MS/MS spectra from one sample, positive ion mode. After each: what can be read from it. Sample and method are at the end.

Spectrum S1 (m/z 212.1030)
70.066/543(C4H8N+)  125.071/6577(C6H9N2O+ (C3H5NO2 lost))  134.060/1581(C8H8NO+ (CH6N2O2 lost))  152.071/2458(C8H10NO2+ (CH4N2O lost))  153.066/1567(C7H9N2O2+ (C2H5NO lost))  195.076/10000(C9H11N2O3+ (NH3 lost))
Assignment: Ion C9H14N3O3+, likely [M+H]+ of C9H13N3O3; structure open. Class: Carboxylic acids and derivatives. (p = 0.94). RT 2.8 min.
Chance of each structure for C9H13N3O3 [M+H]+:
  NC(=O)CC1NC(=O)C2CCCN2C1=O (in silico) 12%
  none of these 88%

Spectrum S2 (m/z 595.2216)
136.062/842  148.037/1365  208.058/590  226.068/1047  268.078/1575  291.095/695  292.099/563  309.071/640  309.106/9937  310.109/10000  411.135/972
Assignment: No annotation. RT 2.8 min.

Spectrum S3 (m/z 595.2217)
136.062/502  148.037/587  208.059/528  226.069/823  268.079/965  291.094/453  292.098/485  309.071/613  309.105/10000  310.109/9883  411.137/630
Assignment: No annotation. RT 2.8 min.

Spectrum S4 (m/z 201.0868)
72.081/4788(C4H10N+)  82.029/1160(C4H4NO+)  84.045/2085(C4H6NO+)  99.056/5464(C4H7N2O+)  111.056/2732(C5H7N2O+ (C3H6O3 lost))  112.040/1023(C5H6NO2+ (C3H7NO2 lost))  116.035/895(C4H6NO3+ (C4H7NO lost))  123.056/1487(C6H7N2O+ (C2H6O3 lost))  124.039/1388(C6H6NO2+ (C2H7NO2 lost))  141.066/2478(C6H9N2O2+ (C2H4O2 lost))  142.050/992(C6H8NO3+ (C2H5NO lost))  159.076/10000(C6H11N2O3+ (C2H2O lost))  184.097/6152  201.087/934(C8H13N2O4+ precursor)
Assignment: The ion is C8H13N2O4+. (p = 0.95). RT 2.8 min.

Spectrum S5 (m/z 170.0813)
71.050/2423(C4H7O+ (C4H5NO2 lost))  72.045/1432(C3H6NO+ (C5H6O2 lost))  82.066/1547(C5H8N+ (C3H4O3 lost))  83.050/1254(C5H7O+ (C3H5NO2 lost))  100.076/1010(C5H10NO+ (C3H2O2 lost))  110.060/3826(C6H8NO+ (C2H4O2 lost))  111.044/1594(C6H7O2+ (C2H5NO lost))  111.056/1292  124.076/3196(C7H10NO+ (CH2O2 lost))  126.055/1006(C6H8NO2+ (C2H4O lost))  128.071/10000(C6H10NO2+ (C2H2O lost))  134.060/1339(C8H8NO+ (2 H2O lost))  152.071/6636(C8H10NO2+ (H2O lost))  170.081/8560(C8H12NO3+ precursor)
Assignment: The ion is C8H12NO3+. (p = 0.99). RT 2.8 min.

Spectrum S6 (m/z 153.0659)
70.066/1058(C4H8N+ (C3HNO2 lost))  93.045/1365(C5H5N2+ (C2H4O2 lost))  107.050/556  107.086/482  108.045/1290(C6H6NO+ (CH3NO lost))  110.035/953  111.056/2810(C5H7N2O+ (C2H2O lost))  111.064/1148  121.040/10000(C6H5N2O+ (CH4O lost))  125.071/1331(C6H9N2O+ (CO lost))  135.055/2133(C7H7N2O+ (H2O lost))  135.064/745  135.091/1450  153.065/8066(C7H9N2O2+ precursor)
Assignment: The ion is C7H9N2O2+. May be an in-source fragment. (p = 1.00). RT 2.9 min.

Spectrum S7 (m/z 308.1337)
84.045/501(C4H6NO+)  96.045/851(C5H6NO+)  98.060/672(C5H8NO+)  126.055/1790(C6H8NO2+)  138.055/10000(C7H8NO2+)  144.065/2063(C6H10NO3+)  168.065/2092(C8H10NO3+)  186.076/1902(C8H12NO4+)  276.108/1046(C11H18NO7+ (CH4O lost))
Assignment: Ion C12H22NO8+, likely [M+H]+ of C12H21NO8; structure open. Class: Organooxygen compounds. (p = 0.99). RT 3.0 min.
Chance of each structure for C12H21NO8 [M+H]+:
  COC1OC(CO)C(O)C(OC(C)C(=O)O)C1NC(C)=O 47%
  none of these 53%

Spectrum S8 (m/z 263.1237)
70.066/800(C4H8N+)  86.061/1139(C4H8NO+)  90.055/955(C3H8NO2+)  96.045/709(C5H6NO+)  110.060/540(C6H8NO+)  113.071/855(C5H9N2O+)  114.055/10000(C5H8NO2+)  128.071/504(C6H10NO2+)  156.065/997(C7H10NO3+)  173.092/823(C7H13N2O3+ (C3H6O3 lost))  203.081/1052  227.102/459(C10H15N2O4+ (2 H2O lost))  245.113/938(C10H17N2O5+ (H2O lost))
Assignment: The ion is C10H19N2O6+. Class: Carboxylic acids and derivatives. (p = 1.00). RT 3.0 min.

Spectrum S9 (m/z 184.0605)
70.029/2133(C3H4NO+)  72.045/528(C3H6NO+)  96.045/2065(C5H6NO+ (C3H4O3 lost))  98.024/4312(C4H4NO2+ (C4H6O2 lost))  112.040/1379(C5H6NO2+ (C3H4O2 lost))  124.039/10000(C6H6NO2+ (C2H4O2 lost))  142.050/3491(C6H8NO3+ (C2H2O lost))
Assignment: The ion is C8H10NO4+. (p = 0.99). RT 3.0 min.

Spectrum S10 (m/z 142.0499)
96.045/1481(C5H6NO+ (CH2O2 lost))  97.029/10000(C5H5O2+ (CH3NO lost))  100.040/1843(C4H6NO2+ (C2H2O lost))  112.040/3337(C5H6NO2+ (CH2O lost))  114.055/521(C5H8NO2+ (CO lost))  124.039/2430(C6H6NO2+ (H2O lost))  125.023/1637(C6H5O3+ (NH3 lost))  142.050/6431(C6H8NO3+ precursor)
Assignment: The ion is C6H8NO3+. (p = 0.98). RT 3.1 min.

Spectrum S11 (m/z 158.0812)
70.066/2632(C4H8N+ (C3H4O3 lost))  71.069/506  86.061/474(C4H8NO+ (C3H4O2 lost))  98.061/10000(C5H8NO+ (C2H4O2 lost))  99.044/681(C5H7O2+ (C2H5NO lost))  112.076/1626(C6H10NO+ (CH2O2 lost))  115.087/952  116.071/7231(C5H10NO2+ (C2H2O lost))  116.090/2256  140.071/593(C7H10NO2+ (H2O lost))  158.081/2363(C7H12NO3+ precursor)
Assignment: The ion is C7H12NO3+. (p = 1.00). RT 3.1 min.
Chance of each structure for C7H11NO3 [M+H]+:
  N-acetylproline, CC(=O)N1CCCC1C(=O)O 8%
  1-acetylpyrrolidine-3-carboxylic acid, CC(=O)N1CCC(C(=O)O)C1 5%
  none of these 87%

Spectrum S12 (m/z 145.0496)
71.050/2581(C4H7O+ (C2H2O3 lost))  81.034/964(C5H5O+ (CH2O2 + H2O lost))  83.013/545(C4H3O2+ (C2H6O2 lost))  85.029/1409(C4H5O2+ (C2H4O2 lost))  85.048/515  86.061/491  87.027/832  99.045/10000(C5H7O2+ (CH2O2 lost))  103.059/770  121.966/4187  122.019/2559  127.039/2429(C6H7O3+ (H2O lost))  127.059/502  145.050/2211(C6H9O4+ precursor)
Assignment: The ion is C6H9O4+. (p = 1.00). RT 3.1 min.

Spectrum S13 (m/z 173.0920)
70.066/1769(C4H8N+)  72.045/4138(C3H6NO+)  72.938/925  84.045/663(C4H6NO+ (C3H7NO2 lost))  86.097/1107(C5H12N+ (C2HNO3 lost))  87.056/614(C3H7N2O+ (C4H6O2 lost))  90.948/1042  108.959/615  113.043/1186  114.055/10000(C5H8NO2+ (C2H5NO lost))  128.107/942  131.081/600(C5H11N2O2+ (C2H2O lost))  149.961/867  155.081/1346(C7H11N2O2+ (H2O lost))
Assignment: Ion C7H13N2O3+, likely [M+H]+ of C7H12N2O3; structure open. (p = 0.96). RT 3.1 min.

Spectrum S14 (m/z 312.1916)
70.066/10000(C4H8N+)  72.081/2119(C4H10N+)  84.045/1016(C4H6NO+)  116.071/2118(C5H10NO2+)  123.092/2568(C7H11N2+)  126.055/1993(C6H8NO2+)  127.059/953  136.062/1826  169.134/3042(C9H17N2O+)  197.129/4248(C10H17N2O2+)  212.139/1578(C10H18N3O2+)  213.123/8994(C10H17N2O3+ (C5H9NO lost))  258.096/901  312.192/1602(C15H26N3O4+ precursor)
Assignment: Val-pro-pro, CC(C)C(N)C(=O)N1CCCC1C(=O)N1CCCC1C(=O)O or a close isomer (C15H25N3O4, [M+H]+). Class: Polypeptides. (p = 0.94). RT 3.1 min.
Chance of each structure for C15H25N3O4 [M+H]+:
  Val-pro-pro, CC(C)C(N)C(=O)N1CCCC1C(=O)N1CCCC1C(=O)O 94%
  none of these 6%

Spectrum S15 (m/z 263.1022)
70.066/713(C4H8N+)  86.061/879(C4H8NO+)  106.065/709(C7H8N+)  114.055/6860(C5H8NO2+)  126.055/1315(C6H8NO2+)  134.060/1249(C8H8NO+)  147.044/1194(C9H7O2+)  151.087/991(C8H11N2O+)  161.071/2084(C9H9N2O+)  162.055/1171(C9H8NO2+)  179.081/730(C9H11N2O2+ (C4H4O2 lost))  203.081/10000(C11H11N2O2+ (C2H4O2 lost))  221.092/1109(C11H13N2O3+ (C2H2O lost))  263.102/1813(C13H15N2O4+ precursor)
Assignment: Ion C13H15N2O4+, likely [M+H]+ of C13H14N2O4; structure open. (p = 0.77). RT 3.2 min.

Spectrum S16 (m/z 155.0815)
70.066/2563(C4H8N+ (C3H3NO2 lost))  86.097/2362  98.024/425(C4H4NO2+ (C3H7N lost))  115.087/10000  139.087/433
Assignment: The ion is C7H11N2O2+. (p = 0.99). RT 3.2 min.

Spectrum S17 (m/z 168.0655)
71.050/3835(C4H7O+ (C4H3NO2 lost))  72.045/2136(C3H6NO+ (C5H4O2 lost))  80.050/1964(C5H6N+ (C3H4O3 lost))  82.066/2178(C5H8N+ (C3H2O3 lost))  96.081/1293(C6H10N+ (C2O3 lost))  100.076/2236  108.045/2659(C6H6NO+ (C2H4O2 lost))  110.060/7407(C6H8NO+ (C2H2O2 lost))  111.044/2966(C6H7O2+ (C2H3NO lost))  124.040/1097(C6H6NO2+ (C2H4O lost))  124.076/4050(C7H10NO+ (CO2 lost))  128.071/10000  134.060/1898  152.071/5474
Assignment: The ion is C8H10NO3+. (p = 1.00). RT 3.2 min.

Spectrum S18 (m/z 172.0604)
70.029/587(C3H4NO+)  84.045/1440(C4H6NO+ (C3H4O3 lost))  98.060/1364(C5H8NO+ (C2H2O3 lost))  106.029/1104(C6H4NO+ (CH6O3 lost))  107.951/589  112.040/10000(C5H6NO2+ (C2H4O2 lost))  125.961/1039  126.055/2367(C6H8NO2+ (CH2O2 lost))  130.050/2986(C5H8NO3+ (C2H2O lost))  130.966/1002  144.081/547  148.977/2448  154.032/2267  172.060/1682(C7H10NO4+ precursor)
Assignment: The ion is C7H10NO4+. (p = 1.00). RT 3.3 min.

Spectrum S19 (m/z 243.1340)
83.061/1406(C4H7N2+)  84.045/8838(C4H6NO+)  86.097/10000(C5H12N+)  96.045/608(C5H6NO+)  102.055/1017(C4H8NO2+)  114.055/2712(C5H8NO2+)  121.065/1686(C8H9O+)  128.071/627(C6H10NO2+)  129.066/670(C5H9N2O2+)  132.102/4299(C6H14NO2+)  165.086/1500  197.129/4768(C10H17N2O2+ (CH2O2 lost))  211.091/2864  243.135/1285(C11H19N2O4+ precursor)
Assignment: The ion is C11H19N2O4+. Class: Carboxylic acids and derivatives. (p = 1.00). RT 3.3 min.

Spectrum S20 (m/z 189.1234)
86.097/10000(C5H12N+)  129.074/404  132.102/5020(C6H14NO2+ (C2H3NO lost))  143.118/3003(C7H15N2O+ (CH2O2 lost))
Assignment: Ion C8H17N2O3+, likely [M+H]+ of C8H16N2O3; structure open. Class: Carboxylic acids and derivatives. (p = 0.98). RT 3.3 min.
Chance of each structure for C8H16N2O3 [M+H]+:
  Gly-Ile, CCC(C)C(NC(=O)CN)C(=O)O 16%
  Gly-Leu, CC(C)CC(NC(=O)CN)C(=O)O 12%
  none of these 72%

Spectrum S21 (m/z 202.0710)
70.029/593(C3H4NO+)  72.045/854(C3H6NO+)  84.045/898(C4H6NO+)  96.045/1760(C5H6NO+)  97.029/1747(C5H5O2+)  98.024/2208(C4H4NO2+)  100.040/993(C4H6NO2+)  112.040/3582(C5H6NO2+ (C3H6O3 lost))  113.024/1281(C5H5O3+ (C3H7NO2 lost))  114.055/1262(C5H8NO2+ (C3H4O3 lost))  124.039/2527(C6H6NO2+ (C2H6O3 lost))  125.023/1053(C6H5O3+ (C2H7NO2 lost))  142.050/10000(C6H8NO3+ (C2H4O2 lost))  160.060/6519(C6H10NO4+ (C2H2O lost))
Assignment: The ion is C8H12NO5+. (p = 1.00). RT 3.4 min.

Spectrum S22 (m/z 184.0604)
70.029/1803(C3H4NO+)  72.045/468(C3H6NO+)  84.045/783(C4H6NO+)  96.045/2607(C5H6NO+ (C3H4O3 lost))  97.029/501(C5H5O2+ (C3H5NO2 lost))  98.024/4531(C4H4NO2+ (C4H6O2 lost))  102.092/507  112.040/7773(C5H6NO2+ (C3H4O2 lost))  114.055/1376(C5H8NO2+ (C3H2O2 lost))  124.039/9033(C6H6NO2+ (C2H4O2 lost))  125.024/443(C6H5O3+ (C2H5NO lost))  142.050/10000(C6H8NO3+ (C2H2O lost))  154.050/3955(C7H8NO3+ (CH2O lost))  184.060/839(C8H10NO4+ precursor)
Assignment: The ion is C8H10NO4+. (p = 0.99). RT 3.4 min.

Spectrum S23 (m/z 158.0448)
70.029/5322(C3H4NO+ (C3H4O3 lost))  86.061/977(C4H8NO+ (C2O3 lost))  98.024/10000(C4H4NO2+ (C2H4O2 lost))  98.060/1136  116.034/421(C4H6NO3+ (C2H2O lost))  116.071/895  125.003/419
Assignment: The ion is C6H8NO4+. (p = 0.98). RT 3.4 min.

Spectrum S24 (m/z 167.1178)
71.013/251  83.061/924(C4H7N2+ (C5H8O lost))  84.045/379(C4H6NO+ (C5H9N lost))  108.045/333(C6H6NO+ (C3H9N lost))  121.084/947  125.071/2903(C6H9N2O+ (C3H6 lost))  125.107/975(C7H13N2+ (C2H2O lost))  126.055/265  137.071/292(C7H9N2O+ (C2H6 lost))  138.079/589(C7H10N2O+•)  139.123/369(C8H15N2+ (CO lost))  149.071/244  149.107/2173(C9H13N2+ (H2O lost))  167.118/10000(C9H15N2O+ precursor)
Assignment: Ion C9H15N2O+, likely [M+H]+ of C9H14N2O; structure open. (p = 0.83). RT 3.5 min.

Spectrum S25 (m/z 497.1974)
84.045/1567(C4H6NO+)  96.045/858  98.060/566(C5H8NO+)  126.055/3916(C6H8NO2+)  138.055/10000(C7H8NO2+)  144.065/1508(C6H10NO3+)  168.065/2277(C8H10NO3+)  186.076/2018(C8H12NO4+)  204.087/4377(C8H14NO5+ HexNAc oxonium)  276.108/600(C11H18NO7+)
Assignment: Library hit: (NAG)(NAM)-None; C19H32N2O13; [M+H]+; CC(=O)NC1C(OC2C(CO)OC(O)C(NC(C)=O)C2OC(C)C(=O)O)OC(CO)C(O)C1O. Class: Organooxygen compounds. RT 3.6 min.

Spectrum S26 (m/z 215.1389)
70.066/2529(C4H8N+)  72.081/5508(C4H10N+)  84.045/459(C4H6NO+)  115.050/648(C4H7N2O2+)  116.071/10000(C5H10NO2+ (C5H9NO lost))  130.050/2019(C5H8NO3+ (C5H11N lost))  144.077/1046  173.092/1813(C7H13N2O3+ (C3H6 lost))  215.139/1125(C10H19N2O3+ precursor)
Assignment: Ion C10H19N2O3+, likely [M+H]+ of C10H18N2O3; structure open. Class: Carboxylic acids and derivatives. (p = 0.96). RT 3.6 min.

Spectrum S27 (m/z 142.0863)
72.045/656(C3H6NO+ (C4H6O lost))  96.045/555(C5H6NO+ (C2H6O lost))  97.029/10000(C5H5O2+ (C2H7N lost))  100.040/1242(C4H6NO2+ (C3H6 lost))  112.040/999(C5H6NO2+ (C2H6 lost))  124.039/1816  125.023/1584  142.086/2394(C7H12NO2+ precursor)
Assignment: The ion is C7H12NO2+. (p = 0.99). RT 3.6 min.
Chance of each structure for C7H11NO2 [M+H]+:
  N,N-dimethyl-4-oxopent-2-enamide, CC(=O)C=CC(=O)N(C)C 18%
  N-ethyl-4-oxopent-2-enamide, CCNC(=O)C=CC(C)=O 5%
  none of these 77%

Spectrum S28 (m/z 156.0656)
70.029/5728(C3H4NO+ (C4H6O2 lost))  86.061/558(C4H8NO+ (C3H2O2 lost))  98.024/10000(C4H4NO2+ (C3H6O lost))  98.060/1486(C5H8NO+ (C2H2O2 lost))  98.097/655  99.044/831(C5H7O2+ (C2H3NO lost))  108.045/552(C6H6NO+ (CH4O2 lost))  112.048/1046  116.034/435(C4H6NO3+ (C3H4 lost))  116.071/1110  125.003/499  130.065/451  140.043/1326  140.070/546
Assignment: The ion is C7H10NO3+. This ion alone may not settle the call. (p = 0.90). RT 3.7 min.

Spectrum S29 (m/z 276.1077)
84.045/1967(C4H6NO+)  96.045/1125(C5H6NO+)  98.060/809(C5H8NO+)  126.055/3552(C6H8NO2+)  138.055/10000(C7H8NO2+)  144.065/2140(C6H10NO3+)  168.065/1615(C8H10NO3+)  186.076/1095(C8H12NO4+ (C3H6O3 lost))
Assignment: The ion is C11H18NO7+. Class: Organooxygen compounds. (p = 1.00). RT 3.8 min.

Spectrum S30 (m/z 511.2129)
84.045/982(C4H6NO+)  96.045/901(C5H6NO+)  98.060/597(C5H8NO+)  126.055/2886(C6H8NO2+)  138.055/10000(C7H8NO2+)  144.065/1544(C6H10NO3+)  168.065/2323(C8H10NO3+)  186.076/1968(C8H12NO4+)  204.087/3855(C8H14NO5+)  276.107/522(C11H18NO7+)
Assignment: The ion is C20H35N2O13+. Class: Organooxygen compounds. (p = 1.00). RT 3.8 min.

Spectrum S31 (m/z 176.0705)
91.055/6543(C7H7+ (C3H3NO2 lost))  119.049/10000(C8H7O+ (C2H3NO lost))  122.061/3286(C7H8NO+ (C3H2O lost))  132.081/7666(C9H10N+ (CO2 lost))  133.029/2964(C8H5O2+ (C2H5N lost))  136.062/4363  136.076/8159  150.055/3062(C8H8NO2+ (C2H2 lost))  150.078/9639  150.091/4131  160.076/8477  160.087/2949  160.096/3855  172.952/4966
Assignment: Ion C10H10NO2+, likely [M+H]+ of C10H9NO2; structure open. (p = 0.93). RT 3.8 min.

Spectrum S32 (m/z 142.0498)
70.029/597(C3H4NO+ (C3H4O2 lost))  72.045/1173(C3H6NO+ (C3H2O2 lost))  83.050/929(C5H7O+ (CHNO2 lost))  84.045/2679(C4H6NO+ (C2H2O2 lost))  96.045/2423(C5H6NO+ (CH2O2 lost))  97.029/6309(C5H5O2+ (CH3NO lost))  98.024/1170(C4H4NO2+ (C2H4O lost))  100.040/1396(C4H6NO2+ (C2H2O lost))  112.040/10000(C5H6NO2+ (CH2O lost))  114.055/3587(C5H8NO2+ (CO lost))  124.039/2333(C6H6NO2+ (H2O lost))  124.076/2829  125.023/1479(C6H5O3+ (NH3 lost))  142.050/7761(C6H8NO3+ precursor)
Assignment: The ion is C6H8NO3+. (p = 0.98). RT 3.8 min.

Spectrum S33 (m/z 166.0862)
80.050/498(C5H6N+ (C4H6O2 lost))  81.034/451(C5H5O+ (C4H7NO lost))  96.045/841(C5H6NO+ (C4H6O lost))  98.060/3940(C5H8NO+ (C4H4O lost))  108.045/458(C6H6NO+ (C3H6O lost))  124.039/1823(C6H6NO2+ (C3H6 lost))  126.055/10000(C6H8NO2+ (C3H4 lost))
Assignment: The ion is C9H12NO2+. (p = 0.99). RT 3.9 min.

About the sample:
Instrument: Q Exactive
Study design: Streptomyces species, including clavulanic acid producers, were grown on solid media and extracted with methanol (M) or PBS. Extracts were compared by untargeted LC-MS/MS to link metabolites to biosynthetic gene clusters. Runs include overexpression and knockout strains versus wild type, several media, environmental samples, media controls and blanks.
Extract: methanol
Run type: medium control
Medium: YMS
Data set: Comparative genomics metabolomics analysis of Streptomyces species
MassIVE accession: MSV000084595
